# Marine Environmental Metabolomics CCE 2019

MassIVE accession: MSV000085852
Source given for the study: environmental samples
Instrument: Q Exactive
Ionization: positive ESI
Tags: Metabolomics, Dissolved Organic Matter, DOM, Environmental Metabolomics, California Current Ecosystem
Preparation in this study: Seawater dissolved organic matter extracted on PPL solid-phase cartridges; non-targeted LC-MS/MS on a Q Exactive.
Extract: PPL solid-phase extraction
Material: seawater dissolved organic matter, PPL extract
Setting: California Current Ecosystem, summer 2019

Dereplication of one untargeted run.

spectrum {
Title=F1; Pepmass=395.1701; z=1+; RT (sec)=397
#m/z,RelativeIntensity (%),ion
173.0962,43,C12H13O+
185.0962,40,C13H13O+
187.1119,41,C13H15O+
197.0964,48,C14H13O+ (loss of C6H14O7)
201.0911,57,C13H13O2+ (loss of C7H14O6)
211.1120,57,C15H15O+ (loss of C5H12O7)
215.1068,62,C14H15O2+ (loss of C6H12O6)
225.0921,40,
229.0869,44,C14H13O3+ (loss of C6H14O5)
229.1222,81,
239.1075,60,
243.1015,58,C15H15O3+ (loss of C5H12O5)
243.1384,45,C16H19O2+ (loss of C4H8O6)
257.1170,96,
271.0973,41,
271.1331,70,C17H19O3+ (loss of C3H8O5)
285.1126,69,C17H17O4+ (loss of C3H10O4)
285.1484,40,
289.1440,49,C17H21O4+ (loss of C3H6O4)
299.1282,73,C18H19O4+ (loss of C2H8O4)
303.1235,62,C17H19O5+ (loss of C3H8O3)
317.1389,100,C18H21O5+ (loss of C2H6O3)
331.1547,50,C19H23O5+ (loss of CH2O2 + H2O)
335.1506,53,C18H23O6+ (loss of C2H4O2)
345.1338,76,C19H21O6+ (loss of CH6O2)
363.1465,87,C19H23O7+ (loss of CH4O)
377.1584,70,
395.1721,79,C20H27O8+ precursor
}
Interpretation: C20H27O8+; most likely C20H26O8 as [M+H]+. No structure assigned. Confidence 0.96.

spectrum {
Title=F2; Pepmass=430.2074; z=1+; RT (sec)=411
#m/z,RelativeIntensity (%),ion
201.0912,42,C13H13O2+
215.1068,50,C14H15O2+
229.1224,41,C15H17O2+
243.1018,46,
257.1174,59,
261.1124,55,
275.0918,47,
275.1280,72,
285.1124,57,C17H17O4+ (loss of C3H15NO5)
289.1075,47,
289.1434,46,C17H21O4+ (loss of C3H11NO5)
303.0865,41,
303.1230,92,C17H19O5+ (loss of C3H13NO4)
317.1386,79,C18H21O5+ (loss of C2H11NO4)
321.0971,48,
321.1336,70,C17H21O6+ (loss of C3H11NO3)
331.1176,46,C18H19O6+ (loss of C2H13NO3)
335.1122,60,
335.1490,100,C18H23O6+ (loss of C2H9NO3)
345.1335,40,C19H21O6+ (loss of CH11NO3)
349.1281,50,C18H21O7+ (loss of C2H11NO2)
353.1222,50,
353.1604,51,C18H25O7+ (loss of C2H7NO2)
363.1441,96,C19H23O7+ (loss of CH9NO2)
377.1586,44,
381.1164,53,
381.1549,91,C19H25O8+ (loss of CH7NO)
395.1706,79,C20H27O8+ (loss of H2O + NH3)
}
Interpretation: C20H32NO9+; most likely C20H28O9 as [M+NH4]+. No structure assigned. Confidence 0.98.

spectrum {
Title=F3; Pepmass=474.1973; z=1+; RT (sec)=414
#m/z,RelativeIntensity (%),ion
231.1016,55,C14H15O3+
259.0970,67,C15H15O4+
273.1142,59,
287.0936,70,
287.1297,56,
301.1092,61,
301.1456,53,C18H21O4+ (loss of C3H11NO7)
305.1041,49,
315.0876,51,
315.1246,56,C18H19O5+ (loss of C3H13NO6)
319.1201,68,
319.1563,49,C18H23O5+ (loss of C3H9NO6)
329.1407,65,C19H21O5+ (loss of C2H11NO6)
333.0988,48,
333.1355,55,C18H21O6+ (loss of C3H11NO5)
347.1145,97,C18H19O7+ (loss of C3H13NO4)
347.1515,62,C19H23O6+ (loss of C2H9NO5)
361.1295,47,C19H21O7+ (loss of C2H11NO4)
361.1676,59,
365.1255,69,C18H21O8+ (loss of C3H11NO3)
375.1469,52,C20H23O7+ (loss of CH9NO4)
379.1414,100,C19H23O8+ (loss of C2H9NO3)
379.1789,55,
389.1638,47,
393.1113,51,
407.1353,67,C20H23O9+ (loss of CH9NO2)
407.1806,73,C17H29NO10+•
425.1362,73,
}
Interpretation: Composition C21H32NO11+; not identified further. Confidence 0.97.

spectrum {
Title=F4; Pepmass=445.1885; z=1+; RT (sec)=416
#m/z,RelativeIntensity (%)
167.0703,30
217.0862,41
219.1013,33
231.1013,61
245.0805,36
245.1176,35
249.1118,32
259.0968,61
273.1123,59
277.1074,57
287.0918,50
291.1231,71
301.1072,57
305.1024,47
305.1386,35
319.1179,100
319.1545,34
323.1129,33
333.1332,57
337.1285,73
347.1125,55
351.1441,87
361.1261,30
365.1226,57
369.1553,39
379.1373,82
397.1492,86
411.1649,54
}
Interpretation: Unknown.

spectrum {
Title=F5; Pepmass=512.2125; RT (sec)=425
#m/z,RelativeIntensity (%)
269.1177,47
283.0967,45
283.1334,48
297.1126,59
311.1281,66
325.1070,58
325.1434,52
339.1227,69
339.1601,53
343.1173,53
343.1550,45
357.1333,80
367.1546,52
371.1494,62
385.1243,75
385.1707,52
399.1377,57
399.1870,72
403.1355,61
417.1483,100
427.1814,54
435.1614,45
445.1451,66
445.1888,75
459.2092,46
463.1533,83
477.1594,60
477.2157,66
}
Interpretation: No confident match or formula.

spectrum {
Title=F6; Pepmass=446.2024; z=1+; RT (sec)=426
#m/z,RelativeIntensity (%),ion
213.0919,31,C14H13O2+
215.1072,31,C14H15O2+
217.0862,51,C13H13O3+
231.1019,54,C14H15O3+
241.0865,37,C15H13O3+
245.1174,38,C15H17O3+
249.1114,35,
259.0970,70,
263.1271,36,
273.1125,60,
277.1075,64,
287.0918,45,
291.1232,82,
301.1073,48,C17H17O5+ (loss of C3H15NO5)
305.1024,55,
305.1388,43,C17H21O5+ (loss of C3H11NO5)
319.1180,100,C17H19O6+ (loss of C3H13NO4)
333.1338,45,C18H21O6+ (loss of C2H11NO4)
337.1283,81,C17H21O7+ (loss of C3H11NO3)
347.1126,53,C18H19O7+ (loss of C2H13NO3)
351.1440,94,C18H23O7+ (loss of C2H9NO3)
361.1270,31,
365.1234,60,C18H21O8+ (loss of C2H11NO2)
369.1550,42,C18H25O8+ (loss of C2H7NO2)
379.1372,89,
397.1503,85,C19H25O9+ (loss of CH7NO)
411.1631,51,
446.2061,42,C20H32NO10+ precursor
}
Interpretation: C20H32NO10+; most likely C20H28O10 as [M+NH4]+. No structure assigned. Confidence 0.98.

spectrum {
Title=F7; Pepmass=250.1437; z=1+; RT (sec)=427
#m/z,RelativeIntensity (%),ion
94.0657,2,C6H8N+ (loss of C8H12O3)
97.0653,15,C6H9O+ (loss of C8H11NO2)
132.0811,1,
134.0965,7,C9H12N+ (loss of C5H8O3)
148.1121,2,C10H14N+ (loss of C4H6O3)
154.0861,1,
162.0914,9,C10H12NO+ (loss of C4H8O2)
162.1276,6,C11H16N+ (loss of C3H4O3)
172.1120,4,C12H14N+ (loss of C2H6O3)
176.1068,3,C11H14NO+ (loss of C3H6O2)
182.0493,1,
190.0854,1,
190.1227,34,C12H16NO+ (loss of C2H4O2)
191.1304,5,C12H17NO+•
218.0812,2,
218.1167,1,
232.1330,2,
250.1438,100,C14H20NO3+ precursor
}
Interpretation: Composition C14H20NO3+; not identified further. Confidence 1.00.

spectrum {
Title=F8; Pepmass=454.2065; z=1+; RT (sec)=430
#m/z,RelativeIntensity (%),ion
239.1075,30,C16H15O2+
241.1229,29,C16H17O2+
253.1231,44,
257.1174,30,C16H17O3+ (loss of C6H15NO6)
267.1016,31,
271.1331,41,C17H19O3+ (loss of C5H13NO6)
281.1173,40,
285.1124,35,
299.1283,58,
313.1435,51,C19H21O4+ (loss of C3H11NO5)
317.1020,28,
317.1389,38,C18H21O5+ (loss of C4H11NO4)
327.1227,61,C19H19O5+ (loss of C3H13NO4)
327.1598,30,C20H23O4+ (loss of C2H9NO5)
331.1543,37,C19H23O5+ (loss of C3H9NO4)
341.1385,53,C20H21O5+ (loss of C2H11NO4)
341.1754,30,C21H25O4+ (loss of CH7NO5)
345.1337,50,C19H21O6+ (loss of C3H11NO3)
359.1489,82,C20H23O6+ (loss of C2H9NO3)
373.1646,39,C21H25O6+ (loss of CH7NO3)
377.1599,57,C20H25O7+ (loss of C2H7NO2)
387.1436,76,
391.1768,47,C21H27O7+ (loss of CH5NO2)
401.2049,28,C19H31NO8+•
405.1560,100,C21H25O8+ (loss of CH7NO)
419.1653,87,
419.2106,31,
437.1793,60,
}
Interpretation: Composition C22H32NO9+; not identified further. Confidence 1.00.
